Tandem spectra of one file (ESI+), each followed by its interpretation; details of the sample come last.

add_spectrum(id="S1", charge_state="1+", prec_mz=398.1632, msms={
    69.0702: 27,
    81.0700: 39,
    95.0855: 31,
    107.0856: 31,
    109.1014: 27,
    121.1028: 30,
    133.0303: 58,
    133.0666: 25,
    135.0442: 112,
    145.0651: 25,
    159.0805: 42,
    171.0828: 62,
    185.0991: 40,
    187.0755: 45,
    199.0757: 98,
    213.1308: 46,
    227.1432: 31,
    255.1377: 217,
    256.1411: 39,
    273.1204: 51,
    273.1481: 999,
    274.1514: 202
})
The ion is C19H28NO6S+. (p = 0.91). Eluted at 213 s.
Peaks:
- m/z 273.1481 C17H21O3+ loss of C2H7NO3S
- m/z 255.1377 C17H19O2+ loss of C2H9NO4S
- m/z 213.1308 C12H21OS+ loss of C7H7NO5
- m/z 199.0757 C13H11O2+ loss of C6H17NO4S
- m/z 187.0755 C12H11O2+
- m/z 171.0828 C9H15OS+
- m/z 159.0805 C11H11O+
- m/z 135.0442 C8H7O2+

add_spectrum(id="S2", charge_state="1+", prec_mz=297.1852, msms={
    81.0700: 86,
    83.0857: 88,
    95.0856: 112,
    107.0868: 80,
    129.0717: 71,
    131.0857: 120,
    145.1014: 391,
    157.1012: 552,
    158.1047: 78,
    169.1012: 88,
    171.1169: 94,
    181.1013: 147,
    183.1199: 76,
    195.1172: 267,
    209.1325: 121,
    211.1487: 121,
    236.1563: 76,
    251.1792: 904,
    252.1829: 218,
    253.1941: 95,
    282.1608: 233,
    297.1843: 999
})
The ion is C20H25O2+. (p = 1.00). Eluted at 204 s.
Peaks:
- m/z 297.1843 precursor
- m/z 282.1608 C19H22O2+•
- m/z 253.1941 C19H25+ loss of CO2
- m/z 251.1792 C19H23+ loss of CH2O2
- m/z 211.1487 C16H19+ loss of C4H6O2
- m/z 209.1325 C16H17+ loss of C4H8O2
- m/z 195.1172 C15H15+ loss of C5H10O2
- m/z 181.1013 C14H13+ loss of C6H12O2
- m/z 171.1169 C13H15+ loss of C7H10O2
- m/z 169.1012 C13H13+ loss of C7H12O2
- m/z 157.1012 C12H13+ loss of C8H12O2
- m/z 145.1014 C11H13+ loss of C9H12O2
- m/z 131.0857 C10H11+ loss of C10H14O2
- m/z 95.0856 C7H11+
- m/z 83.0857 C6H11+
- m/z 81.0700 C6H9+

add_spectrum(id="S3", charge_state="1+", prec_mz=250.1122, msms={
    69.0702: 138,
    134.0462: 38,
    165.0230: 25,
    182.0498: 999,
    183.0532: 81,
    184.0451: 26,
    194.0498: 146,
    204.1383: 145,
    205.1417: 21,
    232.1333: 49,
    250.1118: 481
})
The ion is C11H16N5S+. Likely class: Imidazopyrimidines. (p = 0.96). Eluted at 222 s.
Peaks:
- m/z 250.1118 precursor
- m/z 204.1383 C11H16N4+•
- m/z 194.0498 C7H8N5S+ loss of C4H8
- m/z 182.0498 C6H8N5S+ loss of C5H8
- m/z 69.0702 C5H9+ loss of C6H7N5S

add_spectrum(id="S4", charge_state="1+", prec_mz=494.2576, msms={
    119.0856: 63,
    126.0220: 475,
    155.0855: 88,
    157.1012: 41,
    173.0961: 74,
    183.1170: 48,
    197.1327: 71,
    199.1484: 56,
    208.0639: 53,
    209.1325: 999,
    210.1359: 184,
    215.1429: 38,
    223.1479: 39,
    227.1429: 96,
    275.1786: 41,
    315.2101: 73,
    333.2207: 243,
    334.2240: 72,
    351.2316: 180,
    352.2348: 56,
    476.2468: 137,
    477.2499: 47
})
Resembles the [M+H]+ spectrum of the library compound (CC(CCC(=O)NCCS(=O)(=O)O)C1CCC2C3C=CC4CC(=O)CCC4(C)C3CC(O)C12C, m/z 496.2727); the precursor differs by -H2. Formula C26H39NO6S, [M+H]+. The formula is firmer than the structure. Eluted at 214 s.
Peaks:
- m/z 476.2468 C26H38NO5S+ loss of H2O
- m/z 351.2316 C24H31O2+ loss of C2H9NO4S
- m/z 333.2207 C24H29O+ loss of C2H11NO5S
- m/z 315.2101 C24H27+ loss of C2H13NO6S
- m/z 227.1429 C16H19O+
- m/z 223.1479 C17H19+
- m/z 215.1429 C15H19O+
- m/z 209.1325 C16H17+
- m/z 208.0639 C7H14NO4S+
- m/z 199.1484 C15H19+
- m/z 197.1327 C15H17+
- m/z 183.1170 C14H15+
- m/z 173.0961 C12H13O+
- m/z 157.1012 C12H13+
- m/z 155.0855 C12H11+
- m/z 126.0220 C2H8NO3S+
- m/z 119.0856 C9H11+

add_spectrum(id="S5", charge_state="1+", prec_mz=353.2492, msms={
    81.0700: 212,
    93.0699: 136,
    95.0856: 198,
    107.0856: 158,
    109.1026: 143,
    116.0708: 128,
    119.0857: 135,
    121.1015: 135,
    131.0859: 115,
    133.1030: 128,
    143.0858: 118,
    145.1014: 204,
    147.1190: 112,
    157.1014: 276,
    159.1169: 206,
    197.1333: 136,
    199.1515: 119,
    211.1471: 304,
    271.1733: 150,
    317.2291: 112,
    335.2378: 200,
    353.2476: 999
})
The ion is C24H33O2+. Likely class: Steroids and steroid derivatives. (p = 0.99). Eluted at 205 s.
Peaks:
- m/z 353.2476 precursor
- m/z 335.2378 C24H31O+ loss of H2O
- m/z 211.1471 C16H19+ loss of C8H14O2
- m/z 197.1333 C15H17+ loss of C9H16O2
- m/z 159.1169 C12H15+ loss of C12H18O2
- m/z 157.1014 C12H13+ loss of C12H20O2
- m/z 145.1014 C11H13+
- m/z 143.0858 C11H11+
- m/z 131.0859 C10H11+
- m/z 121.1015 C9H13+
- m/z 119.0857 C9H11+
- m/z 107.0856 C8H11+
- m/z 95.0856 C7H11+
- m/z 93.0699 C7H9+
- m/z 81.0700 C6H9+

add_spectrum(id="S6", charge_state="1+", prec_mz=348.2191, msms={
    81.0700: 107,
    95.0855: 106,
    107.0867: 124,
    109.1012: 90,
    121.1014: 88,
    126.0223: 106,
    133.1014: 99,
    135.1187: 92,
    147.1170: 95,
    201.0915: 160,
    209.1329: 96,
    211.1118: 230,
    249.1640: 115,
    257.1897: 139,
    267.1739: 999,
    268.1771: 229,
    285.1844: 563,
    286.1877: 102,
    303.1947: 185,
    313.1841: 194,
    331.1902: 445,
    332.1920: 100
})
C20H30NO4+; most likely C20H26O4 as [M+NH4]+. No structure assigned. (p = 0.95). Eluted at 210 s.
Candidates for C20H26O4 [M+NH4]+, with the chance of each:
- 0.12 15-Hydroxy-7-oxodehydroabietic acid, CC(C)(O)c1ccc2c(c1)C(=O)CC1C(C)(C(=O)O)CCCC21C
- 0.05 C=C1C(=O)C23CCC4C(C)(C(=O)O)CCCC4(C)C2=CCC1(O)C3
- 0.04 C=C1C(=O)C23CCC4C5(C)CCCC4(OC5=O)C2(C)CCC1(O)C3
- 0.79 not listed
Peaks:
- m/z 331.1902 C20H27O4+ loss of NH3
- m/z 303.1947 C19H27O3+ loss of CH3NO
- m/z 285.1844 C19H25O2+ loss of CH5NO2
- m/z 267.1739 C19H23O+ loss of CH7NO3
- m/z 257.1897 C18H25O+ loss of C2H5NO3
- m/z 249.1640 C19H21+ loss of CH9NO4
- m/z 201.0915 C13H13O2+ loss of C7H17NO2
- m/z 147.1170 C11H15+
- m/z 133.1014 C10H13+
- m/z 121.1014 C9H13+
- m/z 109.1012 C8H13+
- m/z 95.0855 C7H11+
- m/z 81.0700 C6H9+

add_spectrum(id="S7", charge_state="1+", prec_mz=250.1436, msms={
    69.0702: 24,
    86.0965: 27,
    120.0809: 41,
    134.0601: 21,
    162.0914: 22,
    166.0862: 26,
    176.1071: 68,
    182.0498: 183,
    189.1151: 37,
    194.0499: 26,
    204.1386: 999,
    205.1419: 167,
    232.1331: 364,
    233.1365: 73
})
The ion is C14H20NO3+. (p = 1.00). Eluted at 219 s.
Peaks:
- m/z 232.1331 C14H18NO2+ loss of H2O
- m/z 204.1386 C13H18NO+ loss of CH2O2
- m/z 176.1071 C11H14NO+ loss of C3H6O2
- m/z 120.0809 C8H10N+ loss of C6H10O3

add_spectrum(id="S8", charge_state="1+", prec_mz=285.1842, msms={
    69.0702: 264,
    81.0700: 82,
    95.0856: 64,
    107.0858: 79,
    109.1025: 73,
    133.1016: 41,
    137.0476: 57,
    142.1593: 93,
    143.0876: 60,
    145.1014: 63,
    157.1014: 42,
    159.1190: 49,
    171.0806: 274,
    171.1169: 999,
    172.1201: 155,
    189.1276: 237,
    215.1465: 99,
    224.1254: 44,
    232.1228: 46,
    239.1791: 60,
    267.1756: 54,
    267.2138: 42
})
The ion is C19H25O2+. (p = 0.99). Eluted at 223 s.
Peaks:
- m/z 267.1756 C19H23O+ loss of H2O
- m/z 239.1791 C18H23+ loss of CH2O2
- m/z 189.1276 C13H17O+ loss of C6H8O
- m/z 171.1169 C13H15+ loss of C6H10O2
- m/z 171.0806 C12H11O+ loss of C7H14O
- m/z 157.1014 C12H13+ loss of C7H12O2
- m/z 145.1014 C11H13+ loss of C8H12O2
- m/z 133.1016 C10H13+ loss of C9H12O2
- m/z 107.0858 C8H11+ loss of C11H14O2
- m/z 95.0856 C7H11+ loss of C12H14O2
- m/z 81.0700 C6H9+
- m/z 69.0702 C5H9+

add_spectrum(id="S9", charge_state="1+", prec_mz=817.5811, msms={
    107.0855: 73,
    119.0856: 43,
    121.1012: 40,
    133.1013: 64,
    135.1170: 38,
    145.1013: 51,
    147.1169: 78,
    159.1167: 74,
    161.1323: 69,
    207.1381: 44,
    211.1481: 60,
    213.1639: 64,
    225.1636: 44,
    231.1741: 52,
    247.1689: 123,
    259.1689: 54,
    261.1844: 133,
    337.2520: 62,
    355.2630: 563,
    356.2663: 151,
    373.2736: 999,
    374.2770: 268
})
The ion is C48H81O10+. Likely class: Steroids and steroid derivatives. (p = 1.00). Eluted at 231 s.
Candidates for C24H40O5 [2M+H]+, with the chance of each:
- 0.30 cholic acid, CC(CCC(=O)O)C1CCC2C3C(O)CC4CC(O)CCC4(C)C3CC(O)C12C
- 0.70 not listed
Peaks:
- m/z 373.2736 C24H37O3+
- m/z 355.2630 C24H35O2+
- m/z 337.2520 C24H33O+
- m/z 261.1844 C17H25O2+
- m/z 259.1689 C17H23O2+
- m/z 247.1689 C16H23O2+
- m/z 231.1741 C16H23O+
- m/z 225.1636 C17H21+
- m/z 213.1639 C16H21+
- m/z 211.1481 C16H19+
- m/z 207.1381 C13H19O2+
- m/z 161.1323 C12H17+
- m/z 159.1167 C12H15+
- m/z 147.1169 C11H15+
- m/z 145.1013 C11H13+
- m/z 133.1013 C10H13+
- m/z 121.1012 C9H13+
- m/z 119.0856 C9H11+
- m/z 107.0855 C8H11+

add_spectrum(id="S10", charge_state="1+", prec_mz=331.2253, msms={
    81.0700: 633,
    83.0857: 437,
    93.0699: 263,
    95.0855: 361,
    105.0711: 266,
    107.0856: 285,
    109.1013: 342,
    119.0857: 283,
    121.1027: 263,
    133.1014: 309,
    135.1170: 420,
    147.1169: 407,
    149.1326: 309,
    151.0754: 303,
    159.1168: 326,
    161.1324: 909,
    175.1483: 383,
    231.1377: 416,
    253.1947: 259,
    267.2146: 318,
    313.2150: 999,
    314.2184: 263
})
Not annotated. Eluted at 217 s.

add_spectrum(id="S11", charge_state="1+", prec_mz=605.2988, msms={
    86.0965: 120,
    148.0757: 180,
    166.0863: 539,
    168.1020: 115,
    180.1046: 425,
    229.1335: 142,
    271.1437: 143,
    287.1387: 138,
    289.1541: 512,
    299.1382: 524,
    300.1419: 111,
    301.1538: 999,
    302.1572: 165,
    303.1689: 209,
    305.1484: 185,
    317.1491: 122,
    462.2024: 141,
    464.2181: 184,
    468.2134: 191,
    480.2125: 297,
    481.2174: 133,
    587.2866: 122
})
C33H41N4O7+; most likely C33H40N4O7 as [M+H]+. No structure assigned. Likely class: Tetrapyrroles and derivatives. (p = 0.91). Eluted at 229 s.
Peaks:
- m/z 587.2866 C33H39N4O6+ loss of H2O
- m/z 480.2125 C26H30N3O6+ loss of C7H11NO
- m/z 468.2134 C25H30N3O6+ loss of C8H11NO
- m/z 464.2181 C26H30N3O5+ loss of C7H11NO2
- m/z 462.2024 C26H28N3O5+ loss of C7H13NO2
- m/z 317.1491 C17H21N2O4+
- m/z 305.1484 C16H21N2O4+
- m/z 303.1689 C17H23N2O3+
- m/z 301.1538 C17H21N2O3+
- m/z 299.1382 C17H19N2O3+
- m/z 289.1541 C16H21N2O3+
- m/z 287.1387 C16H19N2O3+
- m/z 271.1437 C16H19N2O2+
- m/z 229.1335 C14H17N2O+
- m/z 168.1020 C9H14NO2+
- m/z 166.0863 C9H12NO2+
- m/z 148.0757 C9H10NO+
- m/z 86.0965 C5H12N+

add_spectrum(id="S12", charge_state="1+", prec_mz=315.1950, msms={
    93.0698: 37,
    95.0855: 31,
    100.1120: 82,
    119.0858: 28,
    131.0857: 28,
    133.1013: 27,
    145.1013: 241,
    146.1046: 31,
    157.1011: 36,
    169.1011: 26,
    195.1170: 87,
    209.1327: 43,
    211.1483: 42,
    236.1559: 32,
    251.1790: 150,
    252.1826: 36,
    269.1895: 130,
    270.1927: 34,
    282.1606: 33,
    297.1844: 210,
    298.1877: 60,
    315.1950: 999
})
The ion is C20H27O3+. Likely class: Prenol lipids. (p = 1.00). Eluted at 231 s.
Candidates, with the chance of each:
- 0.27 CC(C)(O)c1ccc2c(c1)C(O)CC1C(C)(C(=O)O)CCCC21C as [M+H-H2O]+
- 0.04 15-Hydroxy-6-en-dehydroabietic acid, CC(C)(O)c1ccc2c(c1)C=CC1C(C)(C(=O)O)CCCC21C as [M+H]+
- 0.03 CC(C)(O)c1ccc2c(c1)CCC1C(C)(C(=O)O)CCC(O)C21C as [M+H-H2O]+
- 0.66 not listed
Peaks:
- m/z 315.1950 precursor
- m/z 297.1844 C20H25O2+ loss of H2O
- m/z 282.1606 C19H22O2+•
- m/z 269.1895 C19H25O+ loss of CH2O2
- m/z 251.1790 C19H23+ loss of CH2O2 + H2O
- m/z 236.1559 C18H20+•
- m/z 211.1483 C16H19+ loss of C4H8O3
- m/z 209.1327 C16H17+ loss of C4H10O3
- m/z 195.1170 C15H15+ loss of C5H12O3
- m/z 169.1011 C13H13+ loss of C7H14O3
- m/z 157.1011 C12H13+ loss of C8H14O3
- m/z 145.1013 C11H13+ loss of C9H14O3
- m/z 133.1013 C10H13+ loss of C10H14O3
- m/z 131.0857 C10H11+ loss of C10H16O3
- m/z 119.0858 C9H11+ loss of C11H16O3
- m/z 95.0855 C7H11+
- m/z 93.0698 C7H9+

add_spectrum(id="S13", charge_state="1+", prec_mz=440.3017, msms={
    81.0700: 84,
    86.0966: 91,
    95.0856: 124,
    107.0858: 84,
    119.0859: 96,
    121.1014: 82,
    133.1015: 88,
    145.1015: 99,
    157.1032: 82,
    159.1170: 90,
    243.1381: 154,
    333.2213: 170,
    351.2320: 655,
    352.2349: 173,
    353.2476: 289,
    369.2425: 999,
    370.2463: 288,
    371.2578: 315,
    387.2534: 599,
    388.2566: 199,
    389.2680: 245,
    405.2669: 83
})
C24H42NO6+; most likely C24H38O6 as [M+NH4]+. No structure assigned. Likely class: Steroids and steroid derivatives. (p = 0.98). Eluted at 227 s.
Candidates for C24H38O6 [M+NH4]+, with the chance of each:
- 0.08 CC(CCC(=O)O)C1CCC2C3C(=O)C(O)C4CC(O)CCC4(C)C3CC(O)C12C
- 0.05 CC(CCC(=O)O)C1CCC2C3C(O)CC4CC(O)CCC4(C)C3C(O)C(=O)C12C
- 0.87 not listed
Peaks:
- m/z 387.2534 C24H35O4+ loss of 2 H2O + NH3
- m/z 369.2425 C24H33O3+ loss of H9NO3
- m/z 351.2320 C24H31O2+ loss of H11NO4
- m/z 159.1170 C12H15+
- m/z 145.1015 C11H13+
- m/z 133.1015 C10H13+
- m/z 121.1014 C9H13+
- m/z 119.0859 C9H11+
- m/z 107.0858 C8H11+
- m/z 95.0856 C7H11+
- m/z 81.0700 C6H9+

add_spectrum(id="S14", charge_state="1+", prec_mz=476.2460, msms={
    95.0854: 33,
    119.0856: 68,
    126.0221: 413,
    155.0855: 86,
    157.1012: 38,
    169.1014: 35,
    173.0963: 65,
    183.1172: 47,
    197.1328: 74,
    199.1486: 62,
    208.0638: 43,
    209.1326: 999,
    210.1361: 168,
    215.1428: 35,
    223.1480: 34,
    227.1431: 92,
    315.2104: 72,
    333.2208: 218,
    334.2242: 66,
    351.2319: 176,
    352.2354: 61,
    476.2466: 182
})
The ion is C26H38NO5S+. Likely class: Steroids and steroid derivatives. (p = 0.95). Eluted at 214 s.
Peaks:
- m/z 476.2466 precursor
- m/z 351.2319 C24H31O2+ loss of C2H7NO3S
- m/z 333.2208 C24H29O+ loss of C2H9NO4S
- m/z 315.2104 C24H27+ loss of C2H11NO5S
- m/z 227.1431 C16H19O+
- m/z 209.1326 C16H17+
- m/z 208.0638 C7H14NO4S+
- m/z 199.1486 C15H19+
- m/z 197.1328 C15H17+
- m/z 183.1172 C14H15+
- m/z 173.0963 C12H13O+
- m/z 155.0855 C12H11+
- m/z 126.0221 C2H8NO3S+
- m/z 119.0856 C9H11+

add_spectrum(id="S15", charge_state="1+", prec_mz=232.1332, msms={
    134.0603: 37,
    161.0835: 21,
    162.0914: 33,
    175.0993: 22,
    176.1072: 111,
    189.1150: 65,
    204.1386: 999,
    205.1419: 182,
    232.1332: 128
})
The ion is C14H18NO2+. (p = 1.00). Eluted at 219 s.
Peaks:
- m/z 232.1332 precursor
- m/z 204.1386 C13H18NO+ loss of CO
- m/z 176.1072 C11H14NO+ loss of C3H4O

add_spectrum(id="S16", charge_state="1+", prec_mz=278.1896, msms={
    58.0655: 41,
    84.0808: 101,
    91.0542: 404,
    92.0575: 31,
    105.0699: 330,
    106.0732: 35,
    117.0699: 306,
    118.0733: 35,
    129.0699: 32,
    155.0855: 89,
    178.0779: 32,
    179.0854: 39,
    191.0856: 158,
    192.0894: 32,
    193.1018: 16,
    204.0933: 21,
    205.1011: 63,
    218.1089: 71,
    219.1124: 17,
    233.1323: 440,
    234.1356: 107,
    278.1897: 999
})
Putatively Amitriptyline (C20H23N, [M+H]+): c1ccc2c(c1)C(=CCCN(C)C)c1ccccc1CC2. Belongs to Benzenoids / Dibenzocycloheptenes. Eluted at 230 s.
Peaks:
- m/z 278.1897 precursor
- m/z 233.1323 C18H17+ loss of C2H7N
- m/z 218.1089 C17H14+•
- m/z 205.1011 C16H13+ (piece *C=C1c2ccccc2CCc2ccccc21)
- m/z 193.1018 C15H13+ loss of C5H11N
- m/z 191.0856 C15H11+ loss of C5H13N
- m/z 179.0854 C14H11+ loss of C6H13N
- m/z 155.0855 C12H11+ loss of C8H13N
- m/z 129.0699 C10H9+ loss of C10H15N
- m/z 117.0699 C9H9+ loss of C11H15N
- m/z 105.0699 C8H9+ loss of C12H15N
- m/z 91.0542 C7H7+ benzyl/tropylium
- m/z 84.0808 C5H10N+ loss of C15H14
- m/z 58.0655 C3H8N+ dimethyliminium

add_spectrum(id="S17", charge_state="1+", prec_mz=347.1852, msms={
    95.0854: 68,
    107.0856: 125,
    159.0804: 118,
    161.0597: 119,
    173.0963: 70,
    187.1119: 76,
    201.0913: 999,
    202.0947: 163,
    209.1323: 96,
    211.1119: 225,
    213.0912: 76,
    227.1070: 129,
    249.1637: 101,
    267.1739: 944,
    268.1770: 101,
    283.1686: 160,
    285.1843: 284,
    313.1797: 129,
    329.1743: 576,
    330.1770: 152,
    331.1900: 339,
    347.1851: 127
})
The ion is C20H27O5+. (p = 1.00). Eluted at 207 s.
Peaks:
- m/z 347.1851 precursor
- m/z 329.1743 C20H25O4+ loss of H2O
- m/z 285.1843 C19H25O2+ loss of CH2O3
- m/z 283.1686 C19H23O2+ loss of CH2O2 + H2O
- m/z 267.1739 C19H23O+ loss of CH4O4
- m/z 249.1637 C19H21+ loss of CH6O5
- m/z 227.1070 C15H15O2+ loss of C5H12O3
- m/z 213.0912 C14H13O2+ loss of C6H14O3
- m/z 211.1119 C15H15O+ loss of C5H12O4
- m/z 209.1323 C16H17+ loss of C4H10O5
- m/z 201.0913 C13H13O2+ loss of C7H14O3
- m/z 187.1119 C13H15O+ loss of C7H12O4
- m/z 173.0963 C12H13O+ loss of C8H14O4
- m/z 161.0597 C10H9O2+ loss of C10H18O3
- m/z 159.0804 C11H11O+ loss of C9H16O4
- m/z 107.0856 C8H11+
- m/z 95.0854 C7H11+

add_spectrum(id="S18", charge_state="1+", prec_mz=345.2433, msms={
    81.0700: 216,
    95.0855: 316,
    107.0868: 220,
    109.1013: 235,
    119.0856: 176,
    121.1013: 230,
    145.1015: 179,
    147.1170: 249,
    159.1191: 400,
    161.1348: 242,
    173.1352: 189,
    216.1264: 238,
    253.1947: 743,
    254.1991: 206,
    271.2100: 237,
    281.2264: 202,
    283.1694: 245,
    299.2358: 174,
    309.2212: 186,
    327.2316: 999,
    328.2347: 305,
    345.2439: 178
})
The ion is C22H33O3+. (p = 1.00). Eluted at 215 s.
Candidates, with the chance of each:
- 0.17 Dinorhyocholic acid, CC(C(=O)O)C1CCC2C3C(O)C(O)C4CC(O)CCC4(C)C3CCC12C as [M+H-2H2O]+
- 0.09 CC1C(=O)OC2CC3C4CCC5CC6OC6CC5(C)C4CCC3(C)C21 as [M+H]+
- 0.07 CC1C(=O)OC2CC3C4CCC5CC(O)C(O)CC5(C)C4CCC3(C)C21 as [M+H-H2O]+
- 0.04 CC(C(=O)O)C1CCC2C3CC(=O)C45CC4CCC5(C)C3CCC12C as [M+H]+
- 0.04 CC1C(=O)OC2CC3C4CCC5CC(=O)CCC5(C)C4CCC3(C)C21 as [M+H]+
- 0.59 not listed
Peaks:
- m/z 345.2439 precursor
- m/z 327.2316 C22H31O2+ loss of H2O
- m/z 309.2212 C22H29O+ loss of 2 H2O
- m/z 299.2358 C21H31O+ loss of CH2O2
- m/z 283.1694 C19H23O2+ loss of C3H10O
- m/z 281.2264 C21H29+ loss of CH2O2 + H2O
- m/z 253.1947 C19H25+ loss of C3H8O3
- m/z 147.1170 C11H15+ loss of C11H18O3
- m/z 145.1015 C11H13+
- m/z 121.1013 C9H13+
- m/z 119.0856 C9H11+
- m/z 109.1013 C8H13+
- m/z 95.0855 C7H11+
- m/z 81.0700 C6H9+

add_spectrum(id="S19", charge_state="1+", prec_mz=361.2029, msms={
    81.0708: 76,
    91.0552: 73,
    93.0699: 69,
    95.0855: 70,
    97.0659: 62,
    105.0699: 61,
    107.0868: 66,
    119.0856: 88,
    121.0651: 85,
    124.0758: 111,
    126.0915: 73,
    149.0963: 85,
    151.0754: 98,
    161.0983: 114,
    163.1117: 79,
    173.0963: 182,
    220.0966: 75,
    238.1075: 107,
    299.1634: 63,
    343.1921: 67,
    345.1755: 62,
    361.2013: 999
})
The ion is C21H29O5+. (p = 0.98). Eluted at 208 s.
Candidates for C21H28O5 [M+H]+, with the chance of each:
- 0.08 CC12OCC3OC4=C5CC=C6CC(O)C(O)CC6(C)C5CCC4(CO1)C32
- 0.05 CC1OC2C(=O)C3C(CC=C4CC(O)C(O)CC43C)C3C(=O)CC1C23C
- 0.87 not listed
Peaks:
- m/z 361.2013 precursor
- m/z 343.1921 C21H27O4+ loss of H2O
- m/z 299.1634 C19H23O3+ loss of C2H6O2
- m/z 173.0963 C12H13O+ loss of C9H16O4
- m/z 163.1117 C11H15O+ loss of C10H14O4
- m/z 151.0754 C9H11O2+
- m/z 149.0963 C10H13O+
- m/z 121.0651 C8H9O+
- m/z 119.0856 C9H11+
- m/z 105.0699 C8H9+
- m/z 97.0659 C6H9O+
- m/z 95.0855 C7H11+
- m/z 93.0699 C7H9+
- m/z 91.0552 C7H7+
- m/z 81.0708 C6H9+

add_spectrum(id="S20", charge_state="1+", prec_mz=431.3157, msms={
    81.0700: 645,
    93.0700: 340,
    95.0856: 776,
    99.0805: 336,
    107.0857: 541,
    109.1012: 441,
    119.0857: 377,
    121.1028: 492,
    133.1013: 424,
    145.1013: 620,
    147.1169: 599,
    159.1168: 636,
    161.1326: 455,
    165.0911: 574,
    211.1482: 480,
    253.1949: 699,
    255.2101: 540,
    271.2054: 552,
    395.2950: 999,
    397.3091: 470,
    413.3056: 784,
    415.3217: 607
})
The ion is C27H43O4+. Likely class: Steroids and steroid derivatives. (p = 0.99). Eluted at 217 s.
Peaks:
- m/z 413.3056 C27H41O3+ loss of H2O
- m/z 395.2950 C27H39O2+ loss of 2 H2O
- m/z 271.2054 C19H27O+ loss of C8H16O3
- m/z 255.2101 C19H27+ loss of C8H16O4
- m/z 253.1949 C19H25+ loss of C8H18O4
- m/z 211.1482 C16H19+
- m/z 165.0911 C10H13O2+
- m/z 161.1326 C12H17+
- m/z 159.1168 C12H15+
- m/z 147.1169 C11H15+
- m/z 145.1013 C11H13+
- m/z 133.1013 C10H13+
- m/z 119.0857 C9H11+
- m/z 109.1012 C8H13+
- m/z 107.0857 C8H11+
- m/z 99.0805 C6H11O+
- m/z 95.0856 C7H11+
- m/z 93.0700 C7H9+
- m/z 81.0700 C6H9+

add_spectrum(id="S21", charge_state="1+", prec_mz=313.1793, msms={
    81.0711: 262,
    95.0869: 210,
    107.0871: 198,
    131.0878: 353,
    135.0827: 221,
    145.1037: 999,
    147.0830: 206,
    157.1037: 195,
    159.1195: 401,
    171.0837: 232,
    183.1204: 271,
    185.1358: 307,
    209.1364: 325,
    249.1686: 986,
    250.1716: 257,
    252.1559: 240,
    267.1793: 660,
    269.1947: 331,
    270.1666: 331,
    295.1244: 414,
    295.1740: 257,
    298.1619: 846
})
Unknown. Eluted at 220 s.

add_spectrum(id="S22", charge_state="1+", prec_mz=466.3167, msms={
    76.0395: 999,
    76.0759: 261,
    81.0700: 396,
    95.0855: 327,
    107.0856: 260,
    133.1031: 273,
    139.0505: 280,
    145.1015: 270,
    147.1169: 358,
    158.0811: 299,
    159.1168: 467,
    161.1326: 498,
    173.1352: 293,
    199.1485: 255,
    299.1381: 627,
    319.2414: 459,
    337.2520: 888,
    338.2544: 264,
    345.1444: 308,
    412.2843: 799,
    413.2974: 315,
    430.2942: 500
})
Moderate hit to glycocholic acid, OC1CC2C(C(O)CC3CC(O)CCC32C)C2CCC(C(C)CCC(O)=NCC(=O)O)C12C; C26H43NO6 as [M+H]+. The formula is firmer than the structure. The spectrum does not separate it from glycohyocholic acid (CC(CCC(=O)NCC(=O)O)C1CCC2C3C(O)C(O)C4CC(O)CCC4(C)C3CCC12C). Class: Lipids and lipid-like molecules > Steroids and steroid derivatives. Eluted at 210 s.
Peaks:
- m/z 430.2942 C26H40NO4+ loss of 2 H2O
- m/z 412.2843 C26H38NO3+ loss of 3 H2O
- m/z 337.2520 C24H33O+ loss of C2H11NO5
- m/z 319.2414 C24H31+ loss of C2H13NO6
- m/z 199.1485 C15H19+
- m/z 161.1326 C12H17+
- m/z 159.1168 C12H15+
- m/z 158.0811 C7H12NO3+
- m/z 147.1169 C11H15+
- m/z 145.1015 C11H13+
- m/z 107.0856 C8H11+
- m/z 95.0855 C7H11+
- m/z 81.0700 C6H9+
- m/z 76.0395 C2H6NO2+

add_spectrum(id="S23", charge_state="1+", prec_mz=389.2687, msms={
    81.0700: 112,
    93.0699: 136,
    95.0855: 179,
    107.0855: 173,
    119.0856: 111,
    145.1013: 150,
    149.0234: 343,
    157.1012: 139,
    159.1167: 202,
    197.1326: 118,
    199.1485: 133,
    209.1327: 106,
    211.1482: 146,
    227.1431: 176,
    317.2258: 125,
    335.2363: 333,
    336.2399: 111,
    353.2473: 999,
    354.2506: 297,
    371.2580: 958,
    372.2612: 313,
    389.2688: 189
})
The ion is C24H37O4+. Likely class: Steroids and steroid derivatives. Possibly formed in the source. (p = 1.00). Eluted at 222 s.
Peaks:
- m/z 389.2688 precursor
- m/z 371.2580 C24H35O3+ loss of H2O
- m/z 353.2473 C24H33O2+ loss of 2 H2O
- m/z 335.2363 C24H31O+ loss of 3 H2O
- m/z 317.2258 C24H29+ loss of H8O4
- m/z 227.1431 C16H19O+ loss of C8H18O3
- m/z 211.1482 C16H19+ loss of C8H18O4
- m/z 209.1327 C16H17+ loss of C8H20O4
- m/z 199.1485 C15H19+ loss of C9H18O4
- m/z 197.1326 C15H17+ loss of C9H20O4
- m/z 159.1167 C12H15+
- m/z 157.1012 C12H13+
- m/z 149.0234 C8H5O3+
- m/z 145.1013 C11H13+
- m/z 119.0856 C9H11+
- m/z 107.0855 C8H11+
- m/z 95.0855 C7H11+
- m/z 93.0699 C7H9+
- m/z 81.0700 C6H9+

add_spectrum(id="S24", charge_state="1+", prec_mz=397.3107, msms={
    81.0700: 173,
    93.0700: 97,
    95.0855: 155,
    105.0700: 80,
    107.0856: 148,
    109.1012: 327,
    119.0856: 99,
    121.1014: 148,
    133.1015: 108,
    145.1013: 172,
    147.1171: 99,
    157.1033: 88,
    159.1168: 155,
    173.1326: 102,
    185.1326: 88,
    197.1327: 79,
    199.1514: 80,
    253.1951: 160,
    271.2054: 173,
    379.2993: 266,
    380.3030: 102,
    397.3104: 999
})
The ion is C27H41O2+. Likely class: Steroids and steroid derivatives. (p = 1.00). Eluted at 229 s.
Peaks:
- m/z 397.3104 precursor
- m/z 379.2993 C27H39O+ loss of H2O
- m/z 271.2054 C19H27O+ loss of C8H14O
- m/z 253.1951 C19H25+ loss of C8H16O2
- m/z 197.1327 C15H17+
- m/z 185.1326 C14H17+
- m/z 173.1326 C13H17+
- m/z 159.1168 C12H15+
- m/z 147.1171 C11H15+
- m/z 145.1013 C11H13+
- m/z 133.1015 C10H13+
- m/z 121.1014 C9H13+
- m/z 119.0856 C9H11+
- m/z 109.1012 C8H13+
- m/z 107.0856 C8H11+
- m/z 105.0700 C8H9+
- m/z 95.0855 C7H11+
- m/z 93.0700 C7H9+
- m/z 81.0700 C6H9+

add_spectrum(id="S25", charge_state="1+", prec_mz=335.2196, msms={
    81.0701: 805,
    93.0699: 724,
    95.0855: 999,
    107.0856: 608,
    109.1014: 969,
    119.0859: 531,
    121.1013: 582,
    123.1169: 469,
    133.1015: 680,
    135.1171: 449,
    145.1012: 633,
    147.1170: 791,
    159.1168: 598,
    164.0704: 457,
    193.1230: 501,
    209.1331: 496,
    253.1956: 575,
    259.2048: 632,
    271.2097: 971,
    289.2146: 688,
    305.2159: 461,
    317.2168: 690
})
The ion is C20H31O4+. (p = 0.99). Eluted at 216 s.
Peaks:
- m/z 289.2146 C19H29O2+ loss of CH2O2
- m/z 259.2048 C18H27O+ loss of C2H4O3
- m/z 253.1956 C19H25+ loss of CH6O4
- m/z 193.1230 C12H17O2+ loss of C8H14O2
- m/z 159.1168 C12H15+ loss of C8H16O4
- m/z 147.1170 C11H15+ loss of C9H16O4
- m/z 145.1012 C11H13+ loss of C9H18O4
- m/z 135.1171 C10H15+
- m/z 133.1015 C10H13+
- m/z 123.1169 C9H15+
- m/z 121.1013 C9H13+
- m/z 119.0859 C9H11+
- m/z 109.1014 C8H13+
- m/z 107.0856 C8H11+
- m/z 95.0855 C7H11+
- m/z 93.0699 C7H9+
- m/z 81.0701 C6H9+

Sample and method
Source: Mus musculus
MS platform: Q-Exactive
Preparation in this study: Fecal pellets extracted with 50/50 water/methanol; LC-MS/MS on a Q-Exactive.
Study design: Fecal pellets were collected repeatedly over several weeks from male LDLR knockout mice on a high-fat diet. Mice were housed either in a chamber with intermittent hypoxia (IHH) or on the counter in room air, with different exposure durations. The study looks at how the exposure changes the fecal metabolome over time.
Run details: medium: high-fat diet; latitude and longitude as deposited: 32.84 N, 117.26 W; cage: 1; dose: 8 weeks; treatment: intermittent hypoxia (IHH); extract: 50/50 water/methanol; setting: In chamber; time: collection 17; genotype: LDLR knockout; material: feces
Title: Mouse Fecal Metabolites
